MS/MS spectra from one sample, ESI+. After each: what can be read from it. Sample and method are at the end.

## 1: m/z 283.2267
57.0704 307 C4H9+
67.0546 387 C5H7+
69.0702 323 C5H9+
81.0701 750 C6H9+
83.0857 465 C6H11+
93.0700 309 C7H9+ (loss of C10H22O3)
95.0856 806 C7H11+ (loss of C10H20O3)
109.1014 455 C8H13+ (loss of C9H18O3)
121.1016 315 C9H13+ (loss of C8H18O3)
123.1170 262 C9H15+ (loss of C8H16O3)
135.1172 380 C10H15+ (loss of C7H16O3)
149.1326 280 C11H17+ (loss of C6H14O3)
251.2005 284 C16H27O2+ (loss of CH4O)
265.2163 999 C17H29O2+ (loss of H2O)
What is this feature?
The ion is C17H31O3+. Retention time: 297 s.

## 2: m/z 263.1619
50.9260 9
95.0856 12 C7H11+ (loss of C7H13NaO3)
97.9406 11
133.0652 19 C9H9O+ (loss of C5H15NaO2)
163.1484 10 C12H19+ (loss of C2H5NaO3)
192.1969 10
263.1620 999 precursor
Best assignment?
The ion is C14H24NaO3+. This ion alone may not settle the call. Retention time: 264 s.

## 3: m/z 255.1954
57.0704 302 C4H9+ (loss of C11H18O3)
67.0545 320 C5H7+ (loss of C10H20O3)
69.0702 283 C5H9+ (loss of C10H18O3)
81.0701 535 C6H9+ (loss of C9H18O3)
83.0856 303 C6H11+ (loss of C9H16O3)
95.0856 730 C7H11+ (loss of C8H16O3)
97.0649 284 C6H9O+ (loss of C9H18O2)
105.0701 645 C8H9+ (loss of C7H18O3)
107.0857 301 C8H11+ (loss of C7H16O3)
109.1014 431 C8H13+ (loss of C7H14O3)
121.1015 470 C9H13+ (loss of C6H14O3)
135.1021 270
161.1327 281 C12H17+ (loss of C3H10O3)
237.1850 999 C15H25O2+ (loss of H2O)
Identity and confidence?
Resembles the [M+H-H2O]+ spectrum of 8-hydroxy-8-(3-octyloxiran-2-yl)octanoic acid (CCCCCCCCC1OC1C(O)CCCCCCC(=O)O, m/z 297.2424); the precursor differs by -C3H6. Ion formula C15H27O3+. Treat the relationship as a lead only. Retention time: 272 s.

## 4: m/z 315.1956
81.0700 62
95.0856 69
131.0859 34 C10H11+ (loss of C10H16O3)
147.0807 33 C10H11O+ (loss of C10H16O2)
171.0805 33 C12H11O+ (loss of C8H16O2)
187.1122 999 C13H15O+ (loss of C7H12O2)
188.1156 139
199.1124 79 C14H15O+ (loss of C6H12O2)
213.1279 55 C15H17O+ (loss of C5H10O2)
227.1432 49 C16H19O+ (loss of C4H8O2)
267.1960 32
269.1900 70 C19H25O+ (loss of CH2O2)
280.2353 60
315.1954 562 precursor
Identity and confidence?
[M+H]+ of C20H26O3. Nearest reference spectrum 1,4a-dimethyl-9-oxo-7-propan-2-yl-3,4,10,10a-tetrahydro-2H-phenanthrene-1-carboxylic acid, CC(C)c1ccc2c(c1)C(=O)CC1C(C)(C(=O)O)CCCC21C; the fit is partial, so an isomer is as likely. Retention time: 305 s.

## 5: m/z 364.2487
79.0544 36 C6H7+
80.9480 41
85.0649 36 C5H9O+
107.0856 55 C8H11+
209.9222 30
221.1148 31
222.9528 34
265.1052 40
296.7124 36
300.1963 45 C19H26NO2+ (loss of C2H8O2)
304.2268 48 C19H30NO2+ (loss of C2H4O2)
332.2226 291 C20H30NO3+ (loss of CH4O)
340.0300 30
364.2484 999 precursor
Identity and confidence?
The ion is C21H34NO4+. Retention time: 229 s.

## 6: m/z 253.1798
57.0340 267 C3H5O+ (loss of C12H20O2)
69.0702 272 C5H9+ (loss of C10H16O3)
81.0700 491 C6H9+ (loss of C9H16O3)
83.0857 253 C6H11+ (loss of C9H14O3)
95.0856 537 C7H11+ (loss of C8H14O3)
109.1013 321 C8H13+ (loss of C7H12O3)
135.1172 291 C10H15+ (loss of C5H10O3)
189.1642 282 C14H21+ (loss of CH2O2 + H2O)
191.1435 352 C13H19O+ (loss of C2H6O2)
195.1389 510 C12H19O2+ (loss of C3H6O)
225.1848 519 C14H25O2+ (loss of CO)
235.1691 244 C15H23O2+ (loss of H2O)
237.1485 258 C14H21O3+ (loss of CH4)
253.1799 999 precursor
What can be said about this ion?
The ion is C15H25O3+. Retention time: 251 s.

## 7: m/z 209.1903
57.0704 150 C4H9+ (loss of C10H16O)
83.0857 180 C6H11+ (loss of C8H14O)
84.9598 350
85.1013 178 C6H13+ (loss of C8H12O)
95.0856 325 C7H11+ (loss of C7H14O)
107.0857 194 C8H11+ (loss of C6H14O)
109.1014 184 C8H13+ (loss of C6H12O)
121.1015 129 C9H13+ (loss of C5H12O)
125.0965 369 C8H13O+ (loss of C6H12)
135.1172 333 C10H15+ (loss of C4H10O)
143.9972 98
153.1276 725 C10H17O+ (loss of C4H8)
167.1433 108 C11H19O+ (loss of C3H6)
209.1904 999 precursor
Annotation?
The ion is C14H25O+. Retention time: 276 s.
Chance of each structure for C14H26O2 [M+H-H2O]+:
- 2,4,7,9-Tetramethyl-5-decyne-4,7-diol, CC(C)CC(C)(O)C#CC(C)(O)CC(C)C, p=0.28
- none of these, p=0.72

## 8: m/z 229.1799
57.0704 132 C4H9+ (loss of C9H16O3)
67.0546 183 C5H7+ (loss of C8H18O3)
69.0702 209 C5H9+ (loss of C8H16O3)
81.0701 445 C6H9+ (loss of C7H16O3)
83.0857 589 C6H11+ (loss of C7H14O3)
93.0700 146 C7H9+ (loss of C6H16O3)
95.0856 999 C7H11+ (loss of C6H14O3)
97.1014 165 C7H13+ (loss of C6H12O3)
109.1014 739 C8H13+ (loss of C5H12O3)
123.1173 110 C9H15+ (loss of C4H10O3)
135.1172 163 C10H15+ (loss of C3H10O3)
165.1642 294 C12H21+ (loss of CH2O2 + H2O)
175.1485 339 C13H19+ (loss of 3 H2O)
229.1800 788 precursor
Identity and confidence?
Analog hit: Dodecanedioic acid | O=C(O)CCCCCCCCCCC(=O)O | [M+H-H2O]+ | delta +16.0313 | +CH4. That gives C13H25O3+. The formula is firmer than the structure. Retention time: 266 s.

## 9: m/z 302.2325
69.0702 166 C5H9+
81.0701 411 C6H9+
83.0857 185 C6H11+
93.0700 165 C7H9+
95.0856 562 C7H11+
109.1014 305 C8H13+ (loss of C8H19NO4)
133.1015 171 C10H13+ (loss of C6H19NO4)
165.1640 700 C12H21+ (loss of C4H11NO4)
189.1644 466 C14H21+ (loss of C2H11NO4)
207.1747 168
239.2004 327 C15H27O2+ (loss of CH5NO2)
249.1850 203 C16H25O2+ (loss of 2 H2O + NH3)
267.1955 999 C16H27O3+ (loss of H2O + NH3)
268.1993 201
Which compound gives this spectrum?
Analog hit: Nephrosteranic acid | CCCCCCCCCCCC1OC(=O)C(C)C1C(=O)O | [M+NH4]+ | delta -14.0157 | -CH2. Likely C16H28O4, observed as [M+NH4]+. The formula is firmer than the structure. Retention time: 272 s.

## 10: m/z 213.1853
67.0546 135 C5H7+ (loss of C8H18O2)
69.0702 151 C5H9+ (loss of C8H16O2)
71.0494 132 C4H7O+ (loss of C9H18O)
81.0700 554 C6H9+ (loss of C7H16O2)
83.0856 185 C6H11+ (loss of C7H14O2)
93.0699 180 C7H9+ (loss of C6H16O2)
95.0856 923 C7H11+ (loss of C6H14O2)
107.0856 202 C8H11+ (loss of C5H14O2)
109.1014 179 C8H13+ (loss of C5H12O2)
121.1014 318
135.1172 229 C10H15+ (loss of C3H10O2)
149.9406 168
177.1641 181 C13H21+ (loss of 2 H2O)
213.1852 999 precursor
Which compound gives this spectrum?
Likely formula C13H24O2 ([M+H]+, ion C13H25O2+). Retention time: 279 s.

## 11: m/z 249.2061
57.0704 198 C4H9+ (loss of C9H20O4)
59.0496 999 C3H7O+ (loss of C10H22O3)
60.0530 37
84.9599 67
93.0700 80 C7H9+ (loss of C6H20O4)
95.0856 29
107.0857 29
115.1122 81 C7H15O+ (loss of C6H14O3)
118.9597 22
121.1016 68 C9H13+ (loss of C4H16O4)
163.1114 23
191.1076 43
205.1223 23
233.1172 24
Which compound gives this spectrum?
The ion is C13H29O4+. Retention time: 236 s.

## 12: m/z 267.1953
55.0547 185 C4H7+
57.0340 192 C3H5O+
57.0703 194 C4H9+
67.0546 237 C5H7+
81.0701 404 C6H9+ (loss of C10H18O3)
83.0856 196 C6H11+ (loss of C10H16O3)
85.0650 190 C5H9O+ (loss of C11H18O2)
93.0699 253 C7H9+ (loss of C9H18O3)
95.0491 270 C6H7O+ (loss of C10H20O2)
95.0856 381 C7H11+ (loss of C9H16O3)
109.0649 211 C7H9O+ (loss of C9H18O2)
109.1014 202 C8H13+ (loss of C8H14O3)
249.1849 897 C16H25O2+ (loss of H2O)
267.1951 999 precursor
What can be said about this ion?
The ion is C16H27O3+. Retention time: 268 s.

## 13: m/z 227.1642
67.0546 363 C5H7+ (loss of C8H16O3)
81.0701 508 C6H9+ (loss of C7H14O3)
83.0857 393 C6H11+ (loss of C7H12O3)
95.0856 972 C7H11+ (loss of C6H12O3)
97.0649 302 C6H9O+ (loss of C7H14O2)
97.1013 263 C7H13+ (loss of C6H10O3)
107.0857 251 C8H11+ (loss of C5H12O3)
109.1014 637 C8H13+ (loss of C5H10O3)
125.0965 252 C8H13O+ (loss of C5H10O2)
133.1016 999 C10H13+ (loss of C3H10O3)
173.1329 829 C13H17+ (loss of 3 H2O)
175.1485 594
191.1436 266 C13H19O+ (loss of 2 H2O)
209.1541 741 C13H21O2+ (loss of H2O)
What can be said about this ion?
The ion is C13H23O3+. Retention time: 239 s.

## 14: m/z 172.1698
57.0704 40 C4H9+ (loss of C6H13NO)
60.0448 54 C2H6NO+ (loss of C8H16)
74.0968 34 C4H12N+ (loss of C6H10O)
86.0966 115 C5H12N+ (loss of C5H10O)
89.9400 27
102.0551 31
116.1073 161 C6H14NO+ (loss of C4H8)
126.0917 33
130.1595 171 C8H20N+ (loss of C2H2O)
130.9669 69
132.1023 32
145.0974 72
148.9772 135
172.1698 999 precursor
Identity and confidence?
Likely formula C10H21NO ([M+H]+, ion C10H22NO+). Retention time: 245 s.
Chance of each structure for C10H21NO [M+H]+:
- N,N-Dibutylacetamide, CCCCN(CCCC)C(C)=O, p=0.36
- none of these, p=0.64

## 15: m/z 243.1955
69.0702 300 C5H9+ (loss of C9H18O3)
81.0701 433 C6H9+ (loss of C8H18O3)
83.0857 558 C6H11+ (loss of C8H16O3)
95.0856 999 C7H11+ (loss of C7H16O3)
97.1013 275 C7H13+ (loss of C7H14O3)
109.1014 853 C8H13+ (loss of C6H14O3)
121.1015 281 C9H13+ (loss of C5H14O3)
123.1172 413 C9H15+ (loss of C5H12O3)
135.1174 276
149.1328 410 C11H17+ (loss of C3H10O3)
151.1484 314 C11H19+ (loss of C3H8O3)
191.1798 762
227.2007 518
243.1958 525 precursor
Best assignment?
The ion is C14H27O3+. Retention time: 288 s.

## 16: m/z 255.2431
55.0547 10
57.0704 132 C4H9+ (loss of C11H22N2O)
74.0967 48 C4H12N+ (loss of C11H19NO)
83.0856 36
95.0855 11
100.0758 15
130.1594 999 C8H20N+ (loss of C7H11NO)
131.1627 90
156.1384 106 C9H18NO+ (loss of C6H13N)
157.1417 12
237.1486 17
255.2431 334 precursor
What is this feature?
Likely formula C15H30N2O ([M+H]+, ion C15H31N2O+). Retention time: 310 s.
Chance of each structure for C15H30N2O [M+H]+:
- 1,1-dibutyl-3-cyclohexylurea, CCCCN(CCCC)C(=O)NC1CCCCC1, p=0.32
- 3-cyclohexyl-1,1-bis(2-methylpropyl)urea, CC(C)CN(CC(C)C)C(=O)NC1CCCCC1, p=0.17
- none of these, p=0.51

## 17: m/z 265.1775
57.0704 86 C4H9+
67.0546 92 C5H7+ (loss of C9H19NaO3)
69.0450 125
69.0700 77 C5H9+ (loss of C9H17NaO3)
81.0701 152 C6H9+ (loss of C8H17NaO3)
83.0856 40 C6H11+ (loss of C8H15NaO3)
85.0649 41 C5H9O+ (loss of C9H17NaO2)
95.0856 200 C7H11+ (loss of C7H15NaO3)
109.1013 100 C8H13+ (loss of C6H13NaO3)
122.0715 102
123.1171 99 C9H15+ (loss of C5H11NaO3)
196.0612 55
224.0922 103
265.1777 999 precursor
Which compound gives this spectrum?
The ion is C14H26NaO3+. This ion alone may not settle the call. Retention time: 286 s.

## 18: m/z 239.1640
57.0340 264 C3H5O+ (loss of C11H18O2)
59.0496 400 C3H7O+ (loss of C11H16O2)
81.0700 366 C6H9+ (loss of C8H14O3)
85.0649 221 C5H9O+ (loss of C9H14O2)
95.0856 274 C7H11+ (loss of C7H12O3)
105.0337 491 C7H5O+ (loss of C7H18O2)
107.0857 251 C8H11+ (loss of C6H12O3)
121.1015 405 C9H13+ (loss of C5H10O3)
123.0807 224 C8H11O+ (loss of C6H12O2)
163.0755 629
165.0909 683 C10H13O2+ (loss of C4H10O)
211.1697 553 C13H23O2+ (loss of CO)
221.1539 316 C14H21O2+ (loss of H2O)
239.1642 999 precursor
Which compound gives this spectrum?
The ion is C14H23O3+. Retention time: 228 s.

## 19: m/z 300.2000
58.0656 201 C3H8N+
67.0546 199 C5H7+
69.0702 170 C5H9+
79.0545 240 C6H7+
81.0701 325 C6H9+
83.0857 167 C6H11+
93.0700 450 C7H9+
95.0856 302 C7H11+
107.0857 277 C8H11+ (loss of C8H19NO2S)
109.1014 196 C8H13+ (loss of C8H17NO2S)
121.1014 249 C9H13+ (loss of C7H17NO2S)
153.0911 148 C9H13O2+ (loss of C7H17NS)
163.1483 999 C12H19+ (loss of C4H11NO2S)
283.1729 396 C16H27O2S+ (loss of NH3)
Identity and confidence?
The ion is C16H30NO2S+. Retention time: 255 s.

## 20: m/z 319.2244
79.0543 7 C6H7+
81.0701 10 C6H9+
83.0858 9 C6H11+
85.0649 7 C5H9O+
95.0491 10 C6H7O+
95.0856 25 C7H11+
107.0857 9 C8H11+
109.1015 23 C8H13+
121.1016 10 C9H13+ (loss of C9H19NaO3)
145.1018 8 C11H13+ (loss of C7H19NaO3)
279.1040 9
301.2165 7
302.2113 7
319.2245 999 precursor
What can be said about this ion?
The ion is C18H32NaO3+. This ion alone may not settle the call. Retention time: 316 s.

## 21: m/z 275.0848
69.0702 12
91.0212 11
130.0654 11
132.0482 60 C5H10NOS+ (loss of C9H5NO)
144.0447 125 C9H6NO+ (loss of C5H9NOS)
170.0475 32
185.0714 999 C11H9N2O+ (loss of C3H6OS)
186.0739 114
195.1023 20
216.0477 38
217.0431 28
239.1640 11
243.0587 31
275.0849 441 precursor
What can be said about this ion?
Level 4: C14H14N2O2S | [M+H]+. Retention time: 230 s.

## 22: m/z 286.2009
80.9481 66
81.0701 70 C6H9+
95.0856 94 C7H11+ (loss of C8H17NO4)
107.0857 69 C8H11+ (loss of C7H17NO4)
109.0650 108 C7H9O+ (loss of C8H19NO3)
113.0599 999 C6H9O2+ (loss of C9H19NO2)
121.1014 66 C9H13+ (loss of C6H15NO4)
205.1592 75 C14H21O+ (loss of CH7NO3)
226.2169 102
233.1536 248 C15H21O2+ (loss of 2 H2O + NH3)
251.1641 255 C15H23O3+ (loss of H2O + NH3)
251.2007 236
253.1798 123
269.1748 296 C15H25O4+ (loss of NH3)
What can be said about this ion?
The ion is C15H28NO4+. Retention time: 251 s.

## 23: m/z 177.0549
56.0500 52
58.0656 75
88.0216 100
91.0542 37
95.0855 12
102.0551 210
119.0494 155 C8H7O+ (loss of C2H2O2)
121.0289 16
121.1014 15
136.0764 12
149.0235 999 C8H5O3+ (loss of C2H4)
150.0270 91
155.9748 10
177.0546 15 precursor
What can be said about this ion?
The ion is C10H9O3+. Possibly formed in the source. Retention time: 271 s.

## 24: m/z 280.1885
67.0546 28 C5H7+
81.0701 101 C6H9+ (loss of C8H18NNaO3)
82.9450 52
90.9767 39
93.0700 27 C7H9+ (loss of C7H18NNaO3)
95.0856 56 C7H11+ (loss of C7H16NNaO3)
97.0649 31 C6H9O+ (loss of C8H18NNaO2)
107.0858 35 C8H11+ (loss of C6H16NNaO3)
109.1014 100 C8H13+ (loss of C6H14NNaO3)
182.2159 32
193.1206 53 C10H18NaO2+ (loss of C4H9NO)
263.1644 32
263.2003 57
280.1884 999 precursor
Annotation?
The ion is C14H27NNaO3+. This ion alone may not settle the call. Retention time: 268 s.

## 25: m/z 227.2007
69.0702 579 C5H9+ (loss of C9H18O2)
90.9767 364
95.0856 732 C7H11+ (loss of C7H16O2)
107.0857 314 C8H11+ (loss of C6H16O2)
109.1014 999 C8H13+ (loss of C6H14O2)
116.9519 489
121.1015 484 C9H13+ (loss of C5H14O2)
123.1171 353 C9H15+ (loss of C5H12O2)
134.9625 311
135.1173 469
149.1327 449 C11H17+ (loss of C3H10O2)
151.1484 769 C11H19+ (loss of C3H8O2)
163.9651 866
191.1799 514 C14H23+ (loss of 2 H2O)
Best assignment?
Likely formula C14H26O2 ([M+H]+, ion C14H27O2+). Retention time: 288 s.

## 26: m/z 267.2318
55.0547 282 C4H7+
57.0703 398 C4H9+
60.0449 322
69.0702 839 C5H9+ (loss of C12H22O2)
81.0701 696 C6H9+ (loss of C11H22O2)
83.0857 918 C6H11+ (loss of C11H20O2)
95.0856 999 C7H11+ (loss of C10H20O2)
97.1013 607 C7H13+ (loss of C10H18O2)
109.1014 654 C8H13+ (loss of C9H18O2)
111.1170 503 C8H15+ (loss of C9H16O2)
149.1326 277 C11H17+ (loss of C6H14O2)
226.2531 520
249.1848 277
267.2318 348 precursor
Best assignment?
The ion is C17H31O2+. Retention time: 285 s.

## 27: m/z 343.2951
71.0496 23
89.0596 28
95.0491 26
95.0856 63 C7H11+
109.0650 30
117.0701 21
121.1015 28
123.0807 40
133.1015 31
240.2323 999 C15H30NO+ (loss of C4H9NO2)
241.2355 170
252.7634 22
273.1848 24
291.1954 163
Identity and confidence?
The ion is C19H39N2O3+. Retention time: 254 s.

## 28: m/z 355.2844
57.0704 582 C4H9+
67.0546 378 C5H7+
69.0702 505 C5H9+
71.0859 460 C5H11+
81.0700 854 C6H9+
83.0857 624 C6H11+
85.1013 303 C6H13+
93.0367 440
95.0856 999 C7H11+
97.1013 638 C7H13+
109.1014 516 C8H13+
121.1014 320 C9H13+
320.2559 583
355.2846 925 precursor
What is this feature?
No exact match. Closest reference: MG 16:1 ([M+H]+ 329.2686), shifted by +26.0157 (+C2H2). That gives C21H38O4 ([M+H]+). Suggests C2H2 more (two carbons and a double bond). The scaffold is a hypothesis. Retention time: 318 s.

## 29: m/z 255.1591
57.0704 142 C4H9+ (loss of C10H14O4)
95.0856 105 C7H11+ (loss of C7H12O4)
109.1014 187 C8H13+ (loss of C6H10O4)
125.0965 59 C8H13O+ (loss of C6H10O3)
137.0966 78 C9H13O+ (loss of C5H10O3)
139.0761 129 C8H11O2+ (loss of C6H12O2)
149.1328 153 C11H17+ (loss of C3H6O4)
151.1484 106 C11H19+ (loss of C3H4O4)
167.1428 96 C11H19O+ (loss of C3H4O3)
191.1435 62 C13H19O+ (loss of CH2O2 + H2O)
195.1386 999 C12H19O2+ (loss of C2H4O2)
196.1421 133
237.1847 73
255.1591 73 precursor
What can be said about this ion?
The ion is C14H23O4+. Retention time: 247 s.

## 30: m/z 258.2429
57.0703 70
58.0656 344
67.0546 86 C5H7+ (loss of C10H25NO2)
69.0702 59 C5H9+ (loss of C10H23NO2)
71.0859 62 C5H11+ (loss of C10H21NO2)
81.0700 98 C6H9+ (loss of C9H23NO2)
83.0857 114 C6H11+ (loss of C9H21NO2)
95.0856 146 C7H11+ (loss of C8H21NO2)
109.1013 143 C8H13+ (loss of C7H19NO2)
123.1172 104 C9H15+ (loss of C6H17NO2)
135.1172 62
241.2162 999 C15H29O2+ (loss of NH3)
242.2198 216
258.2428 71 precursor
Annotation?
Level 3: related to the [M+H]+ ion of Heptadecanoyl Ethanolamide, CCCCCCCCCCCCCCCCC(=O)NCCO, with -C4H8 (-56.0626 Da). That gives C15H31NO2 ([M+H]+). The formula is firmer than the structure. Retention time: 311 s.

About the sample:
Species: Mus musculus
Acquired on: Q Exactive
Study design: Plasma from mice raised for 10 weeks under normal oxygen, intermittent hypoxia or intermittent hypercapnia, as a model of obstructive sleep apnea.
Material: blood plasma
Time: 10 weeks
Title: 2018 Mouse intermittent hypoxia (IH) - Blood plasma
